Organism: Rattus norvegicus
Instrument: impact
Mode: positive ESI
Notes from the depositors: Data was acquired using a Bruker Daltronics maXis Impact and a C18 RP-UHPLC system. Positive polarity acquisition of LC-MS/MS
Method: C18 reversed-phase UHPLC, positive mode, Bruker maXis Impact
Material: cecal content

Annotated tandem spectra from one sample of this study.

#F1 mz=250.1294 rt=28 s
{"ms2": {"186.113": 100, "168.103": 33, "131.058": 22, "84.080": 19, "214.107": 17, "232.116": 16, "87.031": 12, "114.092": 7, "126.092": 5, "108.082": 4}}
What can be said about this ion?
C10H20NO6+; most likely C10H19NO6 as [M+H]+. No structure assigned. Class: Carboxylic acids and derivatives. Estimated probability 0.97.
Candidates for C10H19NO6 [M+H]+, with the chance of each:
  CC(C)C(NCC(=O)C(O)C(O)CO)C(=O)O, p=30%
  O=C(O)CCCCNCC1(O)OCC(O)C1O, p=8%
  something else, p=62%

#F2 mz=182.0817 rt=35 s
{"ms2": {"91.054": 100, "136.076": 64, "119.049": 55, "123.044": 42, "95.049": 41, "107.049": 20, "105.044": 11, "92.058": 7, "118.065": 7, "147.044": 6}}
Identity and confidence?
Neutral formula C9H11NO3 ([M+H]+); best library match Tyrosine, SMILES NC(Cc1ccc(O)cc1)C(=O)O. Stereochemistry is not determined.

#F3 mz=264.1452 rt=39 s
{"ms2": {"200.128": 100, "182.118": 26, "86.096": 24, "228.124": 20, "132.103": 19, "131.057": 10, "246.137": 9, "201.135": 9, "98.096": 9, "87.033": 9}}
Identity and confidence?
C11H22NO6+; most likely C11H21NO6 as [M+H]+. No structure assigned. Class: Carboxylic acids and derivatives. Estimated probability 0.97.
Candidates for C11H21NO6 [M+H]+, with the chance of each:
  CC(C)CC(NCC(=O)C(O)C(O)CO)C(=O)O, p=19%
  CC(C)CC(NCC1(O)OCC(O)C1O)C(=O)O (in silico), p=16%
  something else, p=65%

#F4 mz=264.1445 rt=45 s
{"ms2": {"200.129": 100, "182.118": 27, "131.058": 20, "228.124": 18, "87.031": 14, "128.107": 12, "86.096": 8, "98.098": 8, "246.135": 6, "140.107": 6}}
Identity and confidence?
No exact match. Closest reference: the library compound, CC(C)(C)C(N)C(=O)OCC(=O)C(O)C(O)C(O)CO ([M+H]+ 294.1547), shifted by -30.0106 (-CH2O). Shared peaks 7, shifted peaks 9. Ion C11H22NO6+, neutral C11H21NO6. The scaffold is a hypothesis.

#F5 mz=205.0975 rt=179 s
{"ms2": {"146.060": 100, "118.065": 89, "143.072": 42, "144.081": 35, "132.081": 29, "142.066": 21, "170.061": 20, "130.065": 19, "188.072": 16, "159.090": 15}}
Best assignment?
Neutral formula C11H12N2O2 ([M+H]+); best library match Tryptophan, SMILES NC(Cc1c[nH]c2ccccc12)C(=O)O. Compound class: Indoles and derivatives.

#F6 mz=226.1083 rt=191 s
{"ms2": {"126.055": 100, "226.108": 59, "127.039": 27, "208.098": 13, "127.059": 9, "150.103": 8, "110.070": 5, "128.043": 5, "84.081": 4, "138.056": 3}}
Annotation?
C11H16NO4+; most likely C11H15NO4 as [M+H]+. No structure assigned. Estimated probability 0.92.
Candidates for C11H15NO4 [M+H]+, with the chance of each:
  5-(3-hydroxy-2-methyl-4-oxo-1-pyridinyl)pentanoic acid, Cc1c(O)c(=O)ccn1CCCCC(=O)O, p=22%
  something else, p=78%

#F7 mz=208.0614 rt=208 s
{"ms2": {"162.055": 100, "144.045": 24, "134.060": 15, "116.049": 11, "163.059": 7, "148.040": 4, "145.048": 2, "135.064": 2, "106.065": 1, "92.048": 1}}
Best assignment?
C10H10NO4+; most likely C10H9NO4 as [M+H]+. No structure assigned. Class: Indoles and derivatives. Estimated probability 1.00.
Candidates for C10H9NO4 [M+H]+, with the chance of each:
  2-(7-hydroxy-2-oxo-1,3-dihydroindol-3-yl)acetic acid, O=C(O)CC1C(=O)Nc2c(O)cccc21, p=14%
  2-(6-hydroxy-2-oxo-1,3-dihydroindol-3-yl)acetic acid, O=C(O)CC1C(=O)Nc2cc(O)ccc21, p=5%
  2-(5-hydroxy-2-oxo-1,3-dihydroindol-3-yl)acetic acid, O=C(O)CC1C(=O)Nc2ccc(O)cc21 (in silico), p=3%
  something else, p=78%

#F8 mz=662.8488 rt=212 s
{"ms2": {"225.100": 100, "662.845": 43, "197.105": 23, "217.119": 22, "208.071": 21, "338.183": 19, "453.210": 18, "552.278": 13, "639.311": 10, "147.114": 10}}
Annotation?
No confident match or formula.

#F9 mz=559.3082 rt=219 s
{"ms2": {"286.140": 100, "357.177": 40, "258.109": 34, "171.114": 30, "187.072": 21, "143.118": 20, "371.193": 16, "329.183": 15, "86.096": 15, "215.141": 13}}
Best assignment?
C24H43N6O9+; most likely C24H42N6O9 as [M+H]+. No structure assigned. Class: Carboxylic acids and derivatives. Estimated probability 0.95.

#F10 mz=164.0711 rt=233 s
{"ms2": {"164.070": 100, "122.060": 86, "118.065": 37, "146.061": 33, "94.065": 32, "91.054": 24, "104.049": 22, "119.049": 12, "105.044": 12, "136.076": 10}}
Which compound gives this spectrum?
C9H10NO2+; most likely C9H9NO2 as [M+H]+. No structure assigned. Estimated probability 0.97.
Candidates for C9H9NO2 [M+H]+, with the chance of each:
  O=C1CCc2cccc(O)c2N1, p=25%
  5-hydroxy-3,4-dihydro-2(1h)-quinolinone, O=C1CCc2c(O)cccc2N1, p=11%
  O=C1CCc2cc(O)ccc2N1, p=6%
  something else, p=58%

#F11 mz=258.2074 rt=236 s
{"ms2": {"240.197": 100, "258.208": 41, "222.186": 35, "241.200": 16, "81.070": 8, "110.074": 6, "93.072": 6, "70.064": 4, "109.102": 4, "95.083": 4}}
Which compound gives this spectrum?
Main product ions: 240.197 C14H26NO2+, 222.186 C14H24NO+, 81.070 C6H9+. C14H28NO3+; most likely C14H27NO3 as [M+H]+. No structure assigned. Estimated probability 0.94.
Candidates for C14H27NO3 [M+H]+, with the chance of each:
  CC1NC(CCCCCCCC(=O)O)CCC1O, p=21%
  something else, p=79%

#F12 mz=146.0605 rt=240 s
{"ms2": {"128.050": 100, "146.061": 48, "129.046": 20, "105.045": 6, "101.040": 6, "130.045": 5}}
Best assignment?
Composition C9H8NO+; not identified further. Class: Isoquinolines and derivatives. Estimated probability 1.00.

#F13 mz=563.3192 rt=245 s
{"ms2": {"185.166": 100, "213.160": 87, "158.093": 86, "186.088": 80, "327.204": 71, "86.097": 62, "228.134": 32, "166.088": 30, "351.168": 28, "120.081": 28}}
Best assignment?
C27H43N6O7+; most likely C27H42N6O7 as [M+H]+. No structure assigned. Class: Carboxylic acids and derivatives. Estimated probability 0.98.

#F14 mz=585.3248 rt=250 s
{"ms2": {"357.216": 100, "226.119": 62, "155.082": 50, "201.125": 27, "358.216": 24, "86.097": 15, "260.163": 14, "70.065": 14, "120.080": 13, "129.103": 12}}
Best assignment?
Main product ions: 226.119 C10H16N3O3+, 155.082 C7H11N2O2+, 86.097 C5H12N+, 70.065 C4H8N+. C26H45N6O9+; most likely C26H44N6O9 as [M+H]+. No structure assigned. Class: Polypeptides. Estimated probability 0.95.

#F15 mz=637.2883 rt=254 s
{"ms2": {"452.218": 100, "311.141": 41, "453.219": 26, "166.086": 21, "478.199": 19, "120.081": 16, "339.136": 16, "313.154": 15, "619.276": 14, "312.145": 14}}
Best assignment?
Fragment formulas: 619.276 C33H39N4O8+, 166.086 C9H12NO2+, 120.081 C8H10N+. C33H41N4O9+; most likely C33H40N4O9 as [M+H]+. No structure assigned. Estimated probability 0.91.
Candidates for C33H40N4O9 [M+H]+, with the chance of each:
  CC1=C(CCC(=O)O)C(=Cc2[nH]c(CC3NC(=O)C(C(O)CO)=C3C)c(C)c2CCC(=O)O)N=C1C=C1NC(=O)C(C)=C1CCO (in silico), p=6%
  Cc1c(C=O)[nH]c(Cc2[nH]c3c(c2C)C(=O)C(C(=O)O)C3c2[nH]c(CC3NC(=O)C(CO)C3C)c(C)c2CCC(=O)O)c1CCO (in silico), p=4%
  something else, p=90%

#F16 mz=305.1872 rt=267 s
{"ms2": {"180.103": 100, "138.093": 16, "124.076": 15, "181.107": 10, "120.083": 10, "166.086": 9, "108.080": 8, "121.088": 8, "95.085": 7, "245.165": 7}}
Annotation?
Composition C17H25N2O3+; not identified further. Estimated probability 0.98.

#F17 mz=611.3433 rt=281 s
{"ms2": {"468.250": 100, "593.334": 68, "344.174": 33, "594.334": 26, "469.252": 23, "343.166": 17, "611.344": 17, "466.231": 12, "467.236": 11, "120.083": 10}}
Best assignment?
Assigned ions: 593.334 C33H45N4O6+, 467.236 C30H31N2O3+, 466.231 C26H32N3O5+. C33H47N4O7+; most likely C33H46N4O7 as [M+H]+. No structure assigned. Estimated probability 0.97.
Candidates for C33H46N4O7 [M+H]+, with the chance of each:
  CCC1C(C=C2NC(Cc3[nH]c(CC4NC(=O)C(C(C)O)=C4C)c(C)c3CCC(=O)O)=C(CCC(=O)O)C2C)NC(=O)C1C, p=6%
  CC=C1C(O)NC(Cc2[nH]c(C=c3[nH]c(=C(O)C4NC(=O)C(C)C4CC)c(C)c3CCC(=O)O)c(CCC(=O)O)c2C)C1C, p=6%
  something else, p=88%

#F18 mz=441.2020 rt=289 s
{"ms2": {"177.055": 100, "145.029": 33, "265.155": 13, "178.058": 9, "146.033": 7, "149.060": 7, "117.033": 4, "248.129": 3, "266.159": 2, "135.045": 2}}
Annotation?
[M+H]+, C24H28N2O6, COc1cc(C=CC(=O)NCCCCNC(=O)C=Cc2ccc(O)c(OC)c2)ccc1O, Diferuloyl putrescine [level 2] No standard was run, so an isomer is possible.

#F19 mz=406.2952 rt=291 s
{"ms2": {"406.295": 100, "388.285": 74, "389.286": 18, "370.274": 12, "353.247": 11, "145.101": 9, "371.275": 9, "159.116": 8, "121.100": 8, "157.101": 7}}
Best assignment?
Peaks explained: 388.285 C24H38NO3+, 370.274 C24H36NO2+, 353.247 C24H33O2+. Composition C24H40NO4+; not identified further. Class: Steroids and steroid derivatives. Estimated probability 1.00.

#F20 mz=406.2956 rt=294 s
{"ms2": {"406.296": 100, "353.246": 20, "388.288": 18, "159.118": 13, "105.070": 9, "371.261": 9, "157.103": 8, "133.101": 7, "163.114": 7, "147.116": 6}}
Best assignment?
Composition C24H40NO4+; not identified further. Estimated probability 0.94.

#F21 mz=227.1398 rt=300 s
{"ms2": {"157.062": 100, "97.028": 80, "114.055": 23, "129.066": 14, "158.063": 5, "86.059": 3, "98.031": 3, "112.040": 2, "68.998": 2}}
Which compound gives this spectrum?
C11H19N2O3+; most likely C11H18N2O3 as [M+H]+. No structure assigned. Class: Azolidines. Estimated probability 1.00.
Candidates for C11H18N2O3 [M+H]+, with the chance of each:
  pentobarbital, CCCC(C)C1(CC)C(=O)NC(=O)NC1=O, p=30%
  5-ethyl-5-pentan-3-yl-1,3-diazinane-2,4,6-trione, CCC(CC)C1(CC)C(=O)NC(=O)NC1=O, p=6%
  Amobarbital, CCC1(CCC(C)C)C(=O)N=C(O)NC1=O, p=6%
  5-ethyl-1-pentan-2-yl-1,3-diazinane-2,4,6-trione, CCCC(C)N1C(=O)NC(=O)C(CC)C1=O, p=5%
  something else, p=53%

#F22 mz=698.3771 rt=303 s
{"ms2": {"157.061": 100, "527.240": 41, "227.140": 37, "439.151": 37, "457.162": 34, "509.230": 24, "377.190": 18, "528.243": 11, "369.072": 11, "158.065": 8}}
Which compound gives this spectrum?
Unassigned.

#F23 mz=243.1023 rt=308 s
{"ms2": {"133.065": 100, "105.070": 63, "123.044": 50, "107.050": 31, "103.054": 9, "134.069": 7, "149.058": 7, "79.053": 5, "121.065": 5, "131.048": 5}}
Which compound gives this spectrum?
Marker ions: 107.050 hydroxybenzyl. [M+H]+, C15H14O3, Oc1ccc(C2COc3cc(O)ccc3C2)cc1, Equol [level 2]

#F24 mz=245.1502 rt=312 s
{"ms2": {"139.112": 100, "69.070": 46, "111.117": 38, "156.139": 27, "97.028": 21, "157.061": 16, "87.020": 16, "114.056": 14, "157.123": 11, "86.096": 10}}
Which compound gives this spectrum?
C11H21N2O4+; most likely C11H20N2O4 as [M+H]+. No structure assigned. Class: Carboxylic acids and derivatives. Estimated probability 0.99.
Candidates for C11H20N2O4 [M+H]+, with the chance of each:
  2-(carbamoylcarbamoyl)-2-ethyl-3-methylhexanoic acid, CCCC(C)C(CC)(C(=O)O)C(=O)NC(N)=O, p=46%
  CCC(CC)C(CC)(C(=O)O)C(=O)NC(N)=O (in silico), p=3%
  something else, p=51%

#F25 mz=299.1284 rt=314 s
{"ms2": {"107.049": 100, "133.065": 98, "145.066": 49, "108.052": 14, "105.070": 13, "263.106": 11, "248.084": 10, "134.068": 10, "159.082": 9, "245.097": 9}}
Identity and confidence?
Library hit: Enterolactone; C18H18O4; [M+H]+; c1(CC2COC(=O)C2Cc2cccc(O)c2)cccc(O)c1. Class: Lignans, neolignans and related compounds / Furanoid lignans.

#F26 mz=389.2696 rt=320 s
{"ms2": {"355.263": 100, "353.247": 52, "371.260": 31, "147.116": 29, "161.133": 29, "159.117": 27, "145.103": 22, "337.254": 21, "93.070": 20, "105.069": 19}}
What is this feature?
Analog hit: a known compound | CC(CCC(=O)OCC#CCO)C1CCC2C3CCC4CC(=O)CCC4(C)C3CC(O)C12C | [M+H]+ | delta -70.0419 | -C4H6O. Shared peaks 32, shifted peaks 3. Formula C24H36O4, [M+H]+. Treat the relationship as a lead only.

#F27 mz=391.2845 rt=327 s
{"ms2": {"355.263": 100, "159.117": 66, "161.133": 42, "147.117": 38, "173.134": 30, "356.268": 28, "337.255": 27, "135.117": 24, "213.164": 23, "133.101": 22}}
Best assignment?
C24H39O4+; most likely C24H38O4 as [M+H]+. No structure assigned. Class: Steroids and steroid derivatives. Estimated probability 0.81.
Candidates, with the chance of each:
  CC(CCC(=O)O)C1CCC2C3CC(=O)C4CC(O)CCC4(C)C3CCC12C as [M+H]+, p=16%
  3beta,7beta-Dihydroxychol-5-en-24-oic Acid, CC(CCC(=O)O)C1CCC2C3C(O)C=C4CC(O)CCC4(C)C3CCC12C as [M+H]+, p=6%
  Muricholic acid, CC(CCC(=O)O)C1CCC2C3C(O)C(O)C4CC(O)CCC4(C)C3CCC12C as [M+H-H2O]+, p=4%
  12alpha-hydroxy-3-oxo-5beta-cholan-24-oate, CC(CCC(=O)O)C1CCC2C3CCC4CC(=O)CCC4(C)C3CC(O)C12C as [M+H]+, p=4%
  something else, p=70%

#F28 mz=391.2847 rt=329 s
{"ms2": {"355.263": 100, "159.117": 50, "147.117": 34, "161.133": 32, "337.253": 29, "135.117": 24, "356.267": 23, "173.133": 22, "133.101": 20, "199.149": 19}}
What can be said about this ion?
C24H39O4+; most likely C24H38O4 as [M+H]+. No structure assigned. Class: Steroids and steroid derivatives. Estimated probability 0.81.
Candidates, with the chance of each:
  CC(CCC(=O)O)C1CCC2C3CC(=O)C4CC(O)CCC4(C)C3CCC12C as [M+H]+, p=16%
  3beta,7beta-Dihydroxychol-5-en-24-oic Acid, CC(CCC(=O)O)C1CCC2C3C(O)C=C4CC(O)CCC4(C)C3CCC12C as [M+H]+, p=6%
  Muricholic acid, CC(CCC(=O)O)C1CCC2C3C(O)C(O)C4CC(O)CCC4(C)C3CCC12C as [M+H-H2O]+, p=4%
  12alpha-hydroxy-3-oxo-5beta-cholan-24-oate, CC(CCC(=O)O)C1CCC2C3CCC4CC(=O)CCC4(C)C3CC(O)C12C as [M+H]+, p=4%
  something else, p=70%

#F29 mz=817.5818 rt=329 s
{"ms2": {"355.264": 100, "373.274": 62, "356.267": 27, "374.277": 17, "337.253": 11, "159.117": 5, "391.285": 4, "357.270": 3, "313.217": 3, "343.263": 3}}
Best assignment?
Fragments: 373.274 C24H37O3+, 355.264 C24H35O2+. Composition C48H81O10+; not identified further. Class: Steroids and steroid derivatives. Estimated probability 1.00.
Candidates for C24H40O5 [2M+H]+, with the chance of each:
  cholic acid, CC(CCC(=O)O)C1CCC2C3C(O)CC4CC(O)CCC4(C)C3CC(O)C12C, p=30%
  something else, p=70%

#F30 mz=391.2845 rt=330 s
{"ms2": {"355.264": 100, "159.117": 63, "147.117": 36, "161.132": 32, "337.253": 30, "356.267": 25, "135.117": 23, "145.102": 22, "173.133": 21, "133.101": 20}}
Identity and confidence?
C24H39O4+; most likely C24H38O4 as [M+H]+. No structure assigned. Estimated probability 0.81.
Candidates, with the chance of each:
  CC(CCC(=O)O)C1CCC2C3CC(=O)C4CC(O)CCC4(C)C3CCC12C as [M+H]+, p=16%
  3beta,7beta-Dihydroxychol-5-en-24-oic Acid, CC(CCC(=O)O)C1CCC2C3C(O)C=C4CC(O)CCC4(C)C3CCC12C as [M+H]+, p=6%
  Muricholic acid, CC(CCC(=O)O)C1CCC2C3C(O)C(O)C4CC(O)CCC4(C)C3CCC12C as [M+H-H2O]+, p=4%
  12alpha-hydroxy-3-oxo-5beta-cholan-24-oate, CC(CCC(=O)O)C1CCC2C3CCC4CC(=O)CCC4(C)C3CC(O)C12C as [M+H]+, p=4%
  something else, p=70%
